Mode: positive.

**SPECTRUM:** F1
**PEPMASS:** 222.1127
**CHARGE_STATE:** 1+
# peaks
58.0653;48 = C3H8N+|59.0731;5|84.0672;4|88.1054;5|91.0543;43 = C7H7+|
107.0491;8 = C7H7O+|116.9308;5|118.0413;14 = C8H6O+•|119.0491;51 = C8H7O+|135.0438;28 = C8H7O2+|
161.9722;4|163.0385;19 = C9H7O3+|178.1226;32 = C11H16NO+|222.1123;100 = precursor
Composition C12H16NO3+; not identified further. Elutes at 474 s.

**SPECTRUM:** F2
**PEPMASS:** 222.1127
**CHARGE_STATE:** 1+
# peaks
58.0654;55 = C3H8N+|59.0730;5|91.0544;37 = C7H7+|107.0492;12 = C7H7O+|118.0415;16 = C8H6O+•|
119.0492;50 = C8H7O+|123.1400;5|135.0443;29 = C8H7O2+|163.0386;19 = C9H7O3+|178.1229;37 = C11H16NO+|
222.1124;100 = precursor
Composition C12H16NO3+; not identified further. Elutes at 478 s.

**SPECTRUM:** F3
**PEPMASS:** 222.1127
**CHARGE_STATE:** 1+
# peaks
58.0653;66 = C3H8N+|59.0730;10|91.0541;37 = C7H7+|107.0496;6 = C7H7O+|118.0415;19 = C8H6O+•|
119.0490;56 = C8H7O+|135.0441;45 = C8H7O2+|163.0385;21 = C9H7O3+|178.1228;32 = C11H16NO+|222.1121;100 = precursor
Composition C12H16NO3+; not identified further. Elutes at 481 s.

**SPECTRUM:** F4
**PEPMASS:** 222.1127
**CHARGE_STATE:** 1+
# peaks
58.0653;38 = C3H8N+|82.9450;5|91.0542;28 = C7H7+|107.0495;6 = C7H7O+|118.0416;15 = C8H6O+•|
119.0491;34 = C8H7O+|135.0444;29 = C8H7O2+|163.0388;15 = C9H7O3+|178.1225;29 = C11H16NO+|180.0610;5|
198.9010;5|214.2574;5|222.1120;100 = precursor
Composition C12H16NO3+; not identified further. Elutes at 484 s.

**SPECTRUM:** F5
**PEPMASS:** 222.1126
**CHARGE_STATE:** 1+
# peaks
58.0653;57 = C3H8N+|59.0732;10|91.0543;46 = C7H7+|107.0495;9 = C7H7O+|118.0411;20 = C8H6O+•|
119.0491;50 = C8H7O+|135.0440;39 = C8H7O2+|163.0390;13 = C9H7O3+|178.1223;31 = C11H16NO+|222.1126;100 = precursor
Composition C12H16NO3+; not identified further. Elutes at 488 s.

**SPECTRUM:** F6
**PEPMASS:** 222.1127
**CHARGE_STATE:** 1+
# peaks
58.0653;60 = C3H8N+|60.0810;6 = C3H10N+|91.0542;31 = C7H7+|107.0494;11 = C7H7O+|118.0413;12 = C8H6O+•|
119.0493;39 = C8H7O+|135.0437;42 = C8H7O2+|163.0391;19 = C9H7O3+|178.1222;38 = C11H16NO+|222.1121;100 = precursor
Composition C12H16NO3+; not identified further. Elutes at 495 s.

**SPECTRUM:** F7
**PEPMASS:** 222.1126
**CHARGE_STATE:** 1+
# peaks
58.0653;41 = C3H8N+|59.0731;6|91.0544;31 = C7H7+|118.0413;7 = C8H6O+•|119.0491;36 = C8H7O+|
135.0441;22 = C8H7O2+|163.0379;8 = C9H7O3+|178.1223;19 = C11H16NO+|222.1124;100 = precursor
Composition C12H16NO3+; not identified further. Elutes at 508 s.

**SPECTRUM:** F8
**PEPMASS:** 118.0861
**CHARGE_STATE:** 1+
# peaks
58.0653;6 = C3H8N+|59.0705;2|59.0730;14|72.0806;5 = C4H10N+|100.1118;7|
118.0860;100 = precursor
Composition C5H12NO2+; not identified further. Elutes at 578 s.

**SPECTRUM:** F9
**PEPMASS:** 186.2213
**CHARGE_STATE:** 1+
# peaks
57.0700;12 = C4H9+|74.0963;5 = C4H12N+|88.9567;2|130.1588;23 = C8H20N+|186.2212;100 = precursor
Composition C12H28N+; not identified further. Likely class: Organonitrogen compounds. Elutes at 596 s.

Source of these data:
Acquired on: Q Exactive
This injection: run type: blank
Data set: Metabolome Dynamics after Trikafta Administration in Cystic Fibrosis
Keywords: Cystic fibrosis, TRIKAFTA
Accession: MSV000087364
